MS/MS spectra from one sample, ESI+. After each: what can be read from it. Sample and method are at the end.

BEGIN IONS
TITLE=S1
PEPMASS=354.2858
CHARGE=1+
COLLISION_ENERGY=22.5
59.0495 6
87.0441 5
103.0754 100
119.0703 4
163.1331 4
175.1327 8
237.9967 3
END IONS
Ion C17H40NO6+, likely [M+NH4]+ of C17H36O6; structure open. Class: Organooxygen compounds. tR 90 s.
Possible structures for C17H36O6 [M+NH4]+ (probability): 28% CCCCOCCOCCOCOCCOCCOCCCC; 72% something else
Assigned peaks: 59.0495 C3H7O+; 87.0441 C4H7O2+; 103.0754 C5H11O2+; 119.0703 C5H11O3+; 175.1327 C9H19O3+ (loss of C8H21NO3)

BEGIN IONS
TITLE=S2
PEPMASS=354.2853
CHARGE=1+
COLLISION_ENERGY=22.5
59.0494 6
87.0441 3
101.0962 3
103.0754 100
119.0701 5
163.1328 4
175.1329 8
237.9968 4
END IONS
Ion C17H40NO6+, likely [M+NH4]+ of C17H36O6; structure open. tR 98 s.
Possible structures for C17H36O6 [M+NH4]+ (probability): 28% CCCCOCCOCCOCOCCOCCOCCCC; 72% something else
Assigned peaks: 59.0494 C3H7O+; 103.0754 C5H11O2+; 119.0701 C5H11O3+; 175.1329 C9H19O3+ (loss of C8H21NO3)

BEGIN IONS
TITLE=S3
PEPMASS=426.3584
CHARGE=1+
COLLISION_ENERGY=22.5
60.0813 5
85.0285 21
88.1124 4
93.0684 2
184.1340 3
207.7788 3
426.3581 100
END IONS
Composition C25H48NO4+; not identified further. Class: Fatty Acyls. tR 125 s.
Assigned peaks: 60.0813 C3H10N+; 85.0285 C4H5O2+; 88.1124 C5H14N+; 184.1340 C10H18NO2+; 426.3581 C25H48NO4+ (precursor)

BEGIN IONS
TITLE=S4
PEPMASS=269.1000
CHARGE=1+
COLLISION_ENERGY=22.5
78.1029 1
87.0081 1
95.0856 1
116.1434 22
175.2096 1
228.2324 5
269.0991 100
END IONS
Unassigned. tR 105 s.

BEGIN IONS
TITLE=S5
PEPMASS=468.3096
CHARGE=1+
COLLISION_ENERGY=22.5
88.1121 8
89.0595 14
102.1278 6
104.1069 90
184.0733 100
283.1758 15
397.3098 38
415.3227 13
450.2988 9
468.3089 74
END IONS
LPC 14:0, C22H46NO7P, [M+H]+; lysophosphatidylcholine by its class-specific fragments. tR 83 s.
Assigned peaks: 88.1121 C5H14N+; 89.0595 C4H9O2+; 102.1278 C6H16N+; 104.1069 C5H14NO+; 184.0733 C5H15NO4P+; 397.3098 C20H46O5P+ (loss of C2HNO2); 450.2988 C22H45NO6P+ (loss of H2O); 468.3089 C22H47NO7P+ (precursor)

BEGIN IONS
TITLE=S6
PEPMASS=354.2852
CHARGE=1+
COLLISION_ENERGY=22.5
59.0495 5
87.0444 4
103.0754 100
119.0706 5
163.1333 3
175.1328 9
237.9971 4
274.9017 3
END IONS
Ion C17H40NO6+, likely [M+NH4]+ of C17H36O6; structure open. Class: Organooxygen compounds. tR 113 s.
Possible structures for C17H36O6 [M+NH4]+ (probability): 28% CCCCOCCOCCOCOCCOCCOCCCC; 72% something else
Assigned peaks: 59.0495 C3H7O+; 87.0444 C4H7O2+; 103.0754 C5H11O2+; 119.0706 C5H11O3+; 175.1328 C9H19O3+ (loss of C8H21NO3)

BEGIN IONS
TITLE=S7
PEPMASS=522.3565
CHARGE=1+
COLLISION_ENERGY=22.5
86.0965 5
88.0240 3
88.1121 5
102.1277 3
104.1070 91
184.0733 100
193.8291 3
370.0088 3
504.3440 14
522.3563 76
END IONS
Lipid: LPC 18:1 (C26H52NO7P, [M+H]+). Double-bond position and branching are not determined. tR 133 s.
Assigned peaks: 86.0965 C5H12N+; 88.1121 C5H14N+; 104.1070 C5H14NO+; 184.0733 C5H15NO4P+; 504.3440 C26H51NO6P+ (loss of H2O); 522.3563 C26H53NO7P+ (precursor)

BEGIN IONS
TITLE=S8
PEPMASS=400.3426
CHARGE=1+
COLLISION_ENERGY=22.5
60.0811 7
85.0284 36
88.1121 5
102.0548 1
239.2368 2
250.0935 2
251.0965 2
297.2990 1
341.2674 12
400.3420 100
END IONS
Composition C23H46NO4+; not identified further. tR 108 s.
Assigned peaks: 60.0811 C3H10N+; 85.0284 C4H5O2+; 88.1121 C5H14N+; 239.2368 C16H31O+ (loss of C7H15NO3); 341.2674 C20H37O4+ (loss of C3H9N); 400.3420 C23H46NO4+ (precursor)

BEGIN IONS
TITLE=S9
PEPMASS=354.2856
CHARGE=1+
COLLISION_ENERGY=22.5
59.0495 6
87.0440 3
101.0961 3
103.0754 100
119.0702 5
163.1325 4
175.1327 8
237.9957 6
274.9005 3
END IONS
Ion C17H40NO6+, likely [M+NH4]+ of C17H36O6; structure open. tR 137 s.
Possible structures for C17H36O6 [M+NH4]+ (probability): 28% CCCCOCCOCCOCOCCOCCOCCCC; 72% something else
Assigned peaks: 59.0495 C3H7O+; 103.0754 C5H11O2+; 119.0702 C5H11O3+; 163.1325 C8H19O3+ (loss of C9H21NO3); 175.1327 C9H19O3+ (loss of C8H21NO3)

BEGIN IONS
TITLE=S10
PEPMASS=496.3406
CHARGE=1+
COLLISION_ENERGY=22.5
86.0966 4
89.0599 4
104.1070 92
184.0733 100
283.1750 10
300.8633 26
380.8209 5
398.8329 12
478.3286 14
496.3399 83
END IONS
LPC 16:0, C24H50NO7P, [M+H]+; lysophosphatidylcholine by its class-specific fragments. Branching and the place of the chain on the backbone are not determined. tR 124 s.
Assigned peaks: 86.0966 C5H12N+; 104.1070 C5H14NO+; 184.0733 C5H15NO4P+; 478.3286 C24H49NO6P+ (loss of H2O); 496.3399 C24H51NO7P+ (precursor)

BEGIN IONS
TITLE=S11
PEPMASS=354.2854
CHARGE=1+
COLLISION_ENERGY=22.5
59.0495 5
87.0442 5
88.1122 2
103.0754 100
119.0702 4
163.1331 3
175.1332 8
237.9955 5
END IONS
Ion C17H40NO6+, likely [M+NH4]+ of C17H36O6; structure open. tR 129 s.
Possible structures for C17H36O6 [M+NH4]+ (probability): 28% CCCCOCCOCCOCOCCOCCOCCCC; 72% something else
Assigned peaks: 59.0495 C3H7O+; 87.0442 C4H7O2+; 103.0754 C5H11O2+; 119.0702 C5H11O3+; 175.1332 C9H19O3+ (loss of C8H21NO3)

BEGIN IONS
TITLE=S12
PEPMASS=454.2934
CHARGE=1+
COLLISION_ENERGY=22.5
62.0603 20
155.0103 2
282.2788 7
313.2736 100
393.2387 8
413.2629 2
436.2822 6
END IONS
[M+H]+ of LPE 16:0, C21H44NO7P (rule-based lipid annotation). tR 125 s.
Assigned peaks: 62.0603 C2H8NO+; 282.2788 C18H36NO+ (loss of C3H9O6P); 313.2736 C19H37O3+ (loss of C2H8NO4P); 393.2387 C19H38O6P+ (loss of C2H7NO); 436.2822 C21H43NO6P+ (loss of H2O)

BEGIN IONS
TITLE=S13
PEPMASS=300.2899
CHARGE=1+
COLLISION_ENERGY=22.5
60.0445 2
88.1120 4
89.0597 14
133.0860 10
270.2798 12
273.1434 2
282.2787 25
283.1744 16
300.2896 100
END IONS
Composition C18H38NO2+; not identified further. tR 112 s.
Assigned peaks: 60.0445 C2H6NO+; 88.1120 C5H14N+; 270.2798 C17H36NO+ (loss of CH2O); 282.2787 C18H36NO+ (loss of H2O); 300.2896 C18H38NO2+ (precursor)

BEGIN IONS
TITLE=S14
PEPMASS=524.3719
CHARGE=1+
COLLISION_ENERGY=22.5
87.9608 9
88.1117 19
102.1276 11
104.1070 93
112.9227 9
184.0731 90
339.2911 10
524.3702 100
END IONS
lysophosphatidylcholine; LPC 18:0; C26H54NO7P; [M+H]+. tR 181 s.
Assigned peaks: 88.1117 C5H14N+; 102.1276 C6H16N+; 104.1070 C5H14NO+; 184.0731 C5H15NO4P+; 339.2911 C21H39O3+ (loss of C5H16NO4P); 524.3702 C26H55NO7P+ (precursor)

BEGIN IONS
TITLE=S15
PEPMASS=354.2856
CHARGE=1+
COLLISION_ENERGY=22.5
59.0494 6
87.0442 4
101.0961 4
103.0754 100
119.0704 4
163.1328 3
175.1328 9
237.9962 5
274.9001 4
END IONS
Ion C17H40NO6+, likely [M+NH4]+ of C17H36O6; structure open. Class: Organooxygen compounds. tR 192 s.
Possible structures for C17H36O6 [M+NH4]+ (probability): 28% CCCCOCCOCCOCOCCOCCOCCCC; 72% something else
Assigned peaks: 59.0494 C3H7O+; 103.0754 C5H11O2+; 175.1328 C9H19O3+ (loss of C8H21NO3)

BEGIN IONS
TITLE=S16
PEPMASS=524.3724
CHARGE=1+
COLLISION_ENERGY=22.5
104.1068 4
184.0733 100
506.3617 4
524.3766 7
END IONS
[M+H]+ of LPC 18:0, C26H54NO7P (rule-based lipid annotation). tR 153 s.
Assigned peaks: 184.0733 C5H15NO4P+; 524.3766 C26H55NO7P+ (precursor)

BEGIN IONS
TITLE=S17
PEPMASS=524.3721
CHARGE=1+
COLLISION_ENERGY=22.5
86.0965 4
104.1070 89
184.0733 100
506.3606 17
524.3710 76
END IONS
LPC 18:0, C26H54NO7P, [M+H]+; lysophosphatidylcholine by its class-specific fragments. The spectrum gives chain length, not branching or attachment site. tR 165 s.
Assigned peaks: 86.0965 C5H12N+; 104.1070 C5H14NO+; 184.0733 C5H15NO4P+; 506.3606 C26H53NO6P+ (loss of H2O); 524.3710 C26H55NO7P+ (precursor)

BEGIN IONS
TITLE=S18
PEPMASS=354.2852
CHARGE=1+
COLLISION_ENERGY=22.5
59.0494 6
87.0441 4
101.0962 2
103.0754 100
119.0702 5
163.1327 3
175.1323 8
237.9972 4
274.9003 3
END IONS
Ion C17H40NO6+, likely [M+NH4]+ of C17H36O6; structure open. Class: Organooxygen compounds. tR 121 s.
Possible structures for C17H36O6 [M+NH4]+ (probability): 28% CCCCOCCOCCOCOCCOCCOCCCC; 72% something else
Assigned peaks: 59.0494 C3H7O+; 103.0754 C5H11O2+; 119.0702 C5H11O3+; 175.1323 C9H19O3+ (loss of C8H21NO3)

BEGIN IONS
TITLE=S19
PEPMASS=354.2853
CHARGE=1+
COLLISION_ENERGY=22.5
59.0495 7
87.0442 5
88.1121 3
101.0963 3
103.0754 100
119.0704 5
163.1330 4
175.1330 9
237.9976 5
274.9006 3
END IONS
Ion C17H40NO6+, likely [M+NH4]+ of C17H36O6; structure open. Class: Organooxygen compounds. tR 176 s.
Possible structures for C17H36O6 [M+NH4]+ (probability): 28% CCCCOCCOCCOCOCCOCCOCCCC; 72% something else
Assigned peaks: 59.0495 C3H7O+; 87.0442 C4H7O2+; 103.0754 C5H11O2+; 119.0704 C5H11O3+; 163.1330 C8H19O3+ (loss of C9H21NO3); 175.1330 C9H19O3+ (loss of C8H21NO3)

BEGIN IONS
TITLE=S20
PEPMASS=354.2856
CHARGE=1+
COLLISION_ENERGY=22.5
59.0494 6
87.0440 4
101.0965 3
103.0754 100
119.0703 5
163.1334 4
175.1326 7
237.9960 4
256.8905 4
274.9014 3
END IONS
Ion C17H40NO6+, likely [M+NH4]+ of C17H36O6; structure open. tR 200 s.
Possible structures for C17H36O6 [M+NH4]+ (probability): 28% CCCCOCCOCCOCOCCOCCOCCCC; 72% something else
Assigned peaks: 59.0494 C3H7O+; 87.0440 C4H7O2+; 103.0754 C5H11O2+; 119.0703 C5H11O3+; 163.1334 C8H19O3+ (loss of C9H21NO3); 175.1326 C9H19O3+ (loss of C8H21NO3)

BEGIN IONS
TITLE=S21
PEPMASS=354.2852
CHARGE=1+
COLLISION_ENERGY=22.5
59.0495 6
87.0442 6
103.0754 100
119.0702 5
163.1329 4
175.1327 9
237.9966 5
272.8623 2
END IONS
Ion C17H40NO6+, likely [M+NH4]+ of C17H36O6; structure open. tR 168 s.
Possible structures for C17H36O6 [M+NH4]+ (probability): 28% CCCCOCCOCCOCOCCOCCOCCCC; 72% something else
Assigned peaks: 59.0495 C3H7O+; 87.0442 C4H7O2+; 103.0754 C5H11O2+; 119.0702 C5H11O3+; 175.1327 C9H19O3+ (loss of C8H21NO3)

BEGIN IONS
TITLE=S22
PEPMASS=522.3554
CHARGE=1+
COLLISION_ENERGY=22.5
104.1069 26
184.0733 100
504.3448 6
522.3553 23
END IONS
Lipid: LPC 18:1 (C26H52NO7P, [M+H]+). Double-bond position and branching are not determined. tR 117 s.
Assigned peaks: 104.1069 C5H14NO+; 184.0733 C5H15NO4P+; 504.3448 C26H51NO6P+ (loss of H2O); 522.3553 C26H53NO7P+ (precursor)

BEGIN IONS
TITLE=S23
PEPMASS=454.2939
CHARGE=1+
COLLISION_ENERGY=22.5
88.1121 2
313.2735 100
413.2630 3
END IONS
LPE 16:0, C21H44NO7P, [M+H]+; lysophosphatidylethanolamine by its class-specific fragments. The spectrum gives chain length, not branching or attachment site. tR 109 s.
Assigned peaks: 313.2735 C19H37O3+ (loss of C2H8NO4P)

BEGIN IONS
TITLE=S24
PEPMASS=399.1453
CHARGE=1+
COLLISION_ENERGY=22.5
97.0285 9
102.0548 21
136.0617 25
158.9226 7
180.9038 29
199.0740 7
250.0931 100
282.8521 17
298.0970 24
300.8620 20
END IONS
Level 3: C15H23N6O5S | [M]+ | S-adenosyl-L-methionine or isomer | C[S+](CCC(N)C(=O)O)CC1OC(n2cnc3c(N)ncnc32)C(O)C1O. tR 83 s.
Assigned peaks: 97.0285 C5H5O2+; 102.0548 C4H8NO2+; 136.0617 C5H6N5+; 250.0931 C10H12N5O3+ (loss of C5H11NO2S); 298.0970 C11H16N5O3S+ (loss of C4H7NO2)

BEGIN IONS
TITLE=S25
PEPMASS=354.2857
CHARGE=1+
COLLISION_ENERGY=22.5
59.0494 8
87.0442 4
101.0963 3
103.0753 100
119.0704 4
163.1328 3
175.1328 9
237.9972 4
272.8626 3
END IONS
Ion C17H40NO6+, likely [M+NH4]+ of C17H36O6; structure open. tR 145 s.
Possible structures for C17H36O6 [M+NH4]+ (probability): 28% CCCCOCCOCCOCOCCOCCOCCCC; 72% something else
Assigned peaks: 59.0494 C3H7O+; 87.0442 C4H7O2+; 103.0753 C5H11O2+; 119.0704 C5H11O3+; 175.1328 C9H19O3+ (loss of C8H21NO3)

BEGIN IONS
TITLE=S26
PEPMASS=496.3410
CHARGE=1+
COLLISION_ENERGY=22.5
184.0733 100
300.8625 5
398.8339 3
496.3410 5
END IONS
Composition C24H51NO7P+; not identified further. tR 101 s.
Assigned peaks: 184.0733 C5H15NO4P+; 496.3410 C24H51NO7P+ (precursor)

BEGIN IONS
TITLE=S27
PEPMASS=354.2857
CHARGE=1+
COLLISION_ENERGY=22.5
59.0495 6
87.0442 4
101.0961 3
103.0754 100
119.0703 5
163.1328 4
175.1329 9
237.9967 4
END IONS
Ion C17H40NO6+, likely [M+NH4]+ of C17H36O6; structure open. tR 105 s.
Possible structures for C17H36O6 [M+NH4]+ (probability): 28% CCCCOCCOCCOCOCCOCCOCCCC; 72% something else
Assigned peaks: 59.0495 C3H7O+; 103.0754 C5H11O2+; 119.0703 C5H11O3+; 175.1329 C9H19O3+ (loss of C8H21NO3)

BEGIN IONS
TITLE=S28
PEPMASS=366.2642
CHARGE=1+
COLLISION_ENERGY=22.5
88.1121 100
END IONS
Composition C21H36NO4+; not identified further. tR 135 s.
Possible structures for C21H32O4 [M+NH4]+ (probability): 11% CC(=O)C1(O)CCC2C3CCC4CC(O)CCC4(C)C3C(=O)CC21C; 89% something else
Assigned peaks: 88.1121 C5H14N+

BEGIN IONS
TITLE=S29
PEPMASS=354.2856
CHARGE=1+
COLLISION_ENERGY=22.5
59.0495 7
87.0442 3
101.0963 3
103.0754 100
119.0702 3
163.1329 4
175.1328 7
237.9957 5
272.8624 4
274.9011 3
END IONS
Ion C17H40NO6+, likely [M+NH4]+ of C17H36O6; structure open. tR 153 s.
Possible structures for C17H36O6 [M+NH4]+ (probability): 28% CCCCOCCOCCOCOCCOCCOCCCC; 72% something else
Assigned peaks: 59.0495 C3H7O+; 103.0754 C5H11O2+; 175.1328 C9H19O3+ (loss of C8H21NO3)

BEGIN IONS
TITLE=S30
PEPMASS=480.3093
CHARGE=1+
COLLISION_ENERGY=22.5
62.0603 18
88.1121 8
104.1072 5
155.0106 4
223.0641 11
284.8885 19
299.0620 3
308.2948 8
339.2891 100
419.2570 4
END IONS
[M+H]+ of LPE 18:1, C23H46NO7P (rule-based lipid annotation). Double-bond position and branching are not determined. tR 135 s.
Assigned peaks: 62.0603 C2H8NO+; 88.1121 C5H14N+; 308.2948 C20H38NO+ (loss of C3H9O6P); 339.2891 C21H39O3+ (loss of C2H8NO4P); 419.2570 C21H40O6P+ (loss of C2H7NO)

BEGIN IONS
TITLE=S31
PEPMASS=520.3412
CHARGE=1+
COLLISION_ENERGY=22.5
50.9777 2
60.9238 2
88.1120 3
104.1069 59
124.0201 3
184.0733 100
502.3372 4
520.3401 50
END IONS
lysophosphatidylcholine; LPC 18:2; C26H50NO7P; [M+H]+. tR 95 s.
Assigned peaks: 104.1069 C5H14NO+; 184.0733 C5H15NO4P+; 520.3401 C26H51NO7P+ (precursor)

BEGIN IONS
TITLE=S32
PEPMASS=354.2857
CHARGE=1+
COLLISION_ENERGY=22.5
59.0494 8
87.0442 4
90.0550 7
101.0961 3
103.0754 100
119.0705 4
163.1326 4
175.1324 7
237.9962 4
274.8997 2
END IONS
Ion C17H40NO6+, likely [M+NH4]+ of C17H36O6; structure open. tR 184 s.
Possible structures for C17H36O6 [M+NH4]+ (probability): 28% CCCCOCCOCCOCOCCOCCOCCCC; 72% something else
Assigned peaks: 59.0494 C3H7O+; 103.0754 C5H11O2+; 163.1326 C8H19O3+ (loss of C9H21NO3); 175.1324 C9H19O3+ (loss of C8H21NO3)

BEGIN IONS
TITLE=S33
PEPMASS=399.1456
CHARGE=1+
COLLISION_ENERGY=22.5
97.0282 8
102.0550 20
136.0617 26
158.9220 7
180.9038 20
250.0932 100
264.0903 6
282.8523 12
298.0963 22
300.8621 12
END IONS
Putatively S-adenosyl-L-methionine (C15H23N6O5S, [M]+): n1cnc(N)c2ncn(C3OC(C[S+](C)CCC(N)C(=O)O)C(O)C3O)c12. tR 75 s.
Assigned peaks: 97.0282 C5H5O2+; 102.0550 C4H8NO2+ (*CCC(N)C(=O)O); 136.0617 C5H6N5+ protonated adenine; 250.0932 C10H12N5O3+ (*CC1OC(n2cnc3c(N)ncnc32)C(O)C1O); 298.0963 C11H16N5O3S+ (loss of C4H7NO2)

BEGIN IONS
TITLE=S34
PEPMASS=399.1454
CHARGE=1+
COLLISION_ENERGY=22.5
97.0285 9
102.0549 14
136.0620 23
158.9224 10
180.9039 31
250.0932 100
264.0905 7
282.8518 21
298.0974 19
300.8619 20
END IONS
Composition C15H23N6O5S+; not identified further. tR 91 s.
Assigned peaks: 97.0285 C5H5O2+; 102.0549 C4H8NO2+; 136.0620 C5H6N5+; 250.0932 C10H12N5O3+ (loss of C5H11NO2S); 298.0974 C11H16N5O3S+ (loss of C4H7NO2)

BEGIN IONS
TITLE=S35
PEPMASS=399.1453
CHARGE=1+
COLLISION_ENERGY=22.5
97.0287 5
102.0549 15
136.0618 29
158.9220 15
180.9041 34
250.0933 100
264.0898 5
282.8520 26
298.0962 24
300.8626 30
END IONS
Composition C15H23N6O5S+; not identified further. tR 100 s.
Assigned peaks: 97.0287 C5H5O2+; 102.0549 C4H8NO2+; 136.0618 C5H6N5+; 250.0933 C10H12N5O3+ (loss of C5H11NO2S); 298.0962 C11H16N5O3S+ (loss of C4H7NO2)

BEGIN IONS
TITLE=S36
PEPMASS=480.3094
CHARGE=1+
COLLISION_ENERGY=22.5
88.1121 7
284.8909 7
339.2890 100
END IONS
[M+H]+ of LPE 18:1, C23H46NO7P (rule-based lipid annotation). tR 118 s.
Assigned peaks: 88.1121 C5H14N+; 339.2890 C21H39O3+ (loss of C2H8NO4P)

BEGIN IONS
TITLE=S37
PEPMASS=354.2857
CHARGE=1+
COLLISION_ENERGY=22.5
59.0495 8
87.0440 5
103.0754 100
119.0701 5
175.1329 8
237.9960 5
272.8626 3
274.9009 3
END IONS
Ion C17H40NO6+, likely [M+NH4]+ of C17H36O6; structure open. tR 161 s.
Possible structures for C17H36O6 [M+NH4]+ (probability): 28% CCCCOCCOCCOCOCCOCCOCCCC; 72% something else
Assigned peaks: 59.0495 C3H7O+; 87.0440 C4H7O2+; 103.0754 C5H11O2+; 119.0701 C5H11O3+; 175.1329 C9H19O3+ (loss of C8H21NO3)

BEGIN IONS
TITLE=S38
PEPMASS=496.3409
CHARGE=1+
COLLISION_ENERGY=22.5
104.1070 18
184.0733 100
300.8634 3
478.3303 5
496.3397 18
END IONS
[M+H]+ of LPC 16:0, C24H50NO7P (rule-based lipid annotation). The spectrum gives chain length, not branching or attachment site. tR 108 s.
Assigned peaks: 104.1070 C5H14NO+; 184.0733 C5H15NO4P+; 478.3303 C24H49NO6P+ (loss of H2O); 496.3397 C24H51NO7P+ (precursor)

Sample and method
Sample origin: Homo sapiens
MS platform: Thermo Q Exactive Orbitrap
Method: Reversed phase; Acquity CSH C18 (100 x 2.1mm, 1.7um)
Time: 24 h
Treatment: desaturase inhibitor
Material: HepG2 cells
Strain: HepG2
Project: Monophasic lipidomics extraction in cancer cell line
